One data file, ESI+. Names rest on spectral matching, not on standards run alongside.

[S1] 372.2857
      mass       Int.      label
  372.2853      10000 C19H38N3O4+ precursor
  242.1748       3633 C13H24NO3+
  114.0916       3171 C6H12NO+
  259.2018       2489 C13H27N2O3+
  355.2593       1661 C19H35N2O4+
  146.1177       1459 C7H16NO2+
  227.1754        923 C12H23N2O2+
  337.1279        773
   96.0812        648  C6H10N+
   70.0658        588   C4H8N+
   88.0398        517 C3H6NO2+
  354.2722        505
  129.0911        496 C7H13O2+
  355.1379        486
  319.1167        461
  130.0864        458 C6H12NO2+
   86.0971        432  C5H12N+
  209.1644        426
Call: C19H38N3O4+; most likely C19H37N3O4 as [M+H]+. No structure assigned. Likely class: Fatty Acyls. It comes off at 4.3 min.
Chance of each structure for C19H37N3O4 [M+H]+: COC(=O)CCCCCNC(=O)CCCCCNC(=O)CCCCCN (in silico) 0.17; other 0.83

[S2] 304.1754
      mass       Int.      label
  114.0916      10000 C6H12NO+
  286.1656       2108 C14H24NO5+
  200.1282       1715 C10H18NO3+
  218.1386       1085 C10H20NO4+
   87.0446        818  C4H7O2+
   96.0812        533  C6H10N+
  115.0755        407 C6H11O2+
  132.1022        399
   69.0705        356
   97.0652        323
  286.1113        307
Call: C14H26NO6+; most likely C14H25NO6 as [M+H]+. No structure assigned. It comes off at 4.3 min.

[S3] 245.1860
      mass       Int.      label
   72.0814      10000  C4H10N+
  146.1177       6729 C7H16NO2+
   86.0970       3918  C5H12N+
  199.1119       2413
  185.0958       1814
  157.1013       1702
  171.1171       1615
  217.0844       1550
  199.0757       1302
  143.0855       1188
  171.0805       1138
  217.1226       1049
  227.1061        945
  228.1018        938
  227.0690        853
  173.0964        832
  131.0858        798  C10H11+
  121.0650        784   C8H9O+
Call: C12H25N2O3+; most likely C12H24N2O3 as [M+H]+. No structure assigned. It comes off at 4.4 min.
Chance of each structure for C12H24N2O3 [M+H]+: COC(=O)C(CC(C)C)NC(=O)C(N)C(C)C 0.19; other 0.81

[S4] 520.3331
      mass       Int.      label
   89.0602      10000  C4H9O2+
  133.0860       6113 C6H13O3+
  177.1125       1595 C8H17O4+
   87.0445        817  C4H7O2+
  503.3064        739 C22H47O12+
  131.0702        398 C6H11O3+
  107.0706        320
   70.0494        300
Call: C22H46O12, seen as [M+NH4]+. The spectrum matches undecaethylene glycol, C(COCCOCCOCCOCCOCCOCCO)OCCOCCOCCOCCO (MSI level 2). It comes off at 4.4 min.

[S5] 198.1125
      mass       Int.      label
  166.0862      10000 C9H12NO2+
  124.0758       8555 C7H10NO+
  198.1126       6772 C10H16NO3+ precursor
  138.0913       3857 C8H12NO+
  120.0810       1547  C8H10N+
  148.0757       1493 C9H10NO+
  180.1006       1460
  123.0805       1260  C8H11O+
  121.0650       1246   C8H9O+
   95.0859       1166   C7H11+
  149.0598        628  C9H9O2+
   93.0703        427    C7H9+
  110.0969        414  C7H12N+
  152.1064        324
  181.0854        316
  138.0547        308
Call: Composition C10H16NO3+; not identified further. It comes off at 4.4 min.

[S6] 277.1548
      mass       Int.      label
  130.0864      10000 C6H12NO2+
  120.0811       3696  C8H10N+
  277.1545       2993 C15H21N2O3+ precursor
  232.1332       1705 C14H18NO2+
   70.0658       1454   C4H8N+
  190.1228        358
Call: C15H21N2O3+; most likely C15H20N2O3 as [M+H]+. No structure assigned. It comes off at 4.4 min.

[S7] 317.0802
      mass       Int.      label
  200.0377      10000 C8H10NO3S+
  257.0591       4746 C10H13N2O4S+
  140.0166       4053 C6H6NOS+
  172.0427       3364 C7H10NO2S+
  228.0326       2656 C9H10NO4S+
  285.0869       2041
  285.0539        946 C11H13N2O5S+
  112.0218        770  C5H6NS+
  225.0334        454 C9H9N2O3S+
  271.1324        407
  299.1322        387
  197.0380        323
  243.1007        319
  211.1124        318
  257.1139        303
Call: C12H17N2O6S+; most likely C12H16N2O6S as [M+H]+. No structure assigned. It comes off at 4.4 min.
Chance of each structure for C12H16N2O6S [M+H]+: COC(=O)CNC(=O)C1CSC2(C(=O)OC)CCC(=O)N12 (in silico) 0.11; other 0.89

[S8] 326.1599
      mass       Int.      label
  326.1596      10000 C16H24NO6+ precursor
  280.1542       5278 C15H22NO4+
   95.0859       3623   C7H11+
   74.0243       3191 C2H4NO2+
  175.1118       2795 C12H15O+
  203.1066       2737 C13H15O2+
  248.1279       2247 C14H18NO3+
  161.0962       1923 C11H13O+
  193.1224       1870 C12H17O2+
  202.1226       1632 C13H16NO+
  266.1385       1614 C14H20NO4+
  294.1334       1339
  230.1176       1263 C14H16NO2+
   88.0398       1155 C3H6NO2+
  308.1493       1099 C16H22NO5+
  220.1329       1079 C13H18NO2+
  133.1013        979  C10H13+
  191.1067        895 C12H15O2+
Call: C16H24NO6+; most likely C16H23NO6 as [M+H]+. No structure assigned. It comes off at 4.4 min.
Chance of each structure for C16H23NO6 [M+H]+: COC(=O)C(C)C=CC=C(C)C1CNC(C(=O)O)C1CC(=O)O (in silico) 0.08; CC(=CC=CC(C)(C)C(=O)O)C1CNC(C(=O)O)C1CC(=O)O 0.04; COC(=O)C1NCC(C(C)=CC=CC(C)C(=O)O)C1CC(=O)O (in silico) 0.03; COC(=O)CC1C(C(C)=CC=CC(C)C(=O)O)CNC1C(=O)O (in silico) 0.03; other 0.82

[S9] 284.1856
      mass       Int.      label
  266.1749      10000 C15H24NO3+
  284.1885       4878 C15H26NO4+ precursor
  248.1644       1321 C15H22NO2+
  130.0863       1149 C6H12NO2+
  266.1400        945
  111.0808        873  C7H11O+
  138.0914        793 C8H12NO+
  252.0869        767
  224.0910        685
   81.0705        562    C6H9+
   93.0703        547    C7H9+
  238.1085        533
   82.0655        522   C5H8N+
  234.1488        506 C14H20NO2+
  174.1280        501 C12H16N+
  192.1383        500 C12H18NO+
  110.0967        488  C7H12N+
  119.0859        467   C9H11+
Call: Composition C15H26NO4+; not identified further. It comes off at 4.4 min.

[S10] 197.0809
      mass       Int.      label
  151.0754      10000 C9H11O2+
  137.0598       6108  C8H9O2+
  169.0861       4524 C9H13O3+
  123.0806       4097  C8H11O+
   79.0548       2437    C6H7+
  109.0651       2277   C7H9O+
  179.0705       2162 C10H11O3+
  107.0494       1633   C7H7O+
  179.1067       1621
  133.0648       1549   C9H9O+
   55.0186       1464   C3H3O+
  105.0702       1252    C8H9+
  197.0807       1160 C10H13O4+ precursor
  165.0547       1044  C9H9O3+
  107.0858        910   C8H11+
   95.0859        881   C7H11+
   95.0495        843   C6H7O+
   81.0704        711    C6H9+
Call: Composition C10H13O4+; not identified further. It comes off at 4.4 min.

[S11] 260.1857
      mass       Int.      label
   99.0445      10000  C5H7O2+
  260.1864       2365 C13H26NO4+ precursor
  201.1123       1004 C10H17O4+
Call: Composition C13H26NO4+; not identified further. It comes off at 4.5 min.
Chance of each structure for C13H26NO4 [M]+: [4-carboxy-3-(3-methylbutanoyloxy)butyl]-trimethylazanium, CC(C)CC(=O)OC(CC[N+](C)(C)C)CC(=O)O 0.09; (4-carboxy-3-pentanoyloxybutyl)-trimethylazanium, CCCCC(=O)OC(CC[N+](C)(C)C)CC(=O)O 0.05; other 0.86

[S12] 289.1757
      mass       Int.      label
  271.1651      10000 C13H23N2O4+
  257.1280       7677
  211.1438       6888 C11H19N2O2+
   86.0969       6149  C5H12N+
   98.0605       5811  C5H8NO+
  146.1175       5683 C7H16NO2+
  197.1296       4525 C10H17N2O2+
   84.0449       4326  C4H6NO+
  229.0840       3851
  201.0903       3807
  215.1060       3512
  173.0961       3398 C12H13O+
  243.0995       3394
  229.1192       2780 C10H17N2O4+
  261.1140       2326
  243.1360       2222
  143.0854       2185  C11H11+
  271.1351       2158
Call: C13H25N2O5+; most likely C13H24N2O5 as [M+H]+. No structure assigned. It comes off at 4.5 min.

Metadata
Source given for the study: dissolved organic matter
Instrument: Q Exactive Plus
Preparation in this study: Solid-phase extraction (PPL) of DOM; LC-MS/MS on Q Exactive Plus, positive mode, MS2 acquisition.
Material: dissolved organic matter, PPL extract
Study: NIOZ data for DOM interlaboratory study
MassIVE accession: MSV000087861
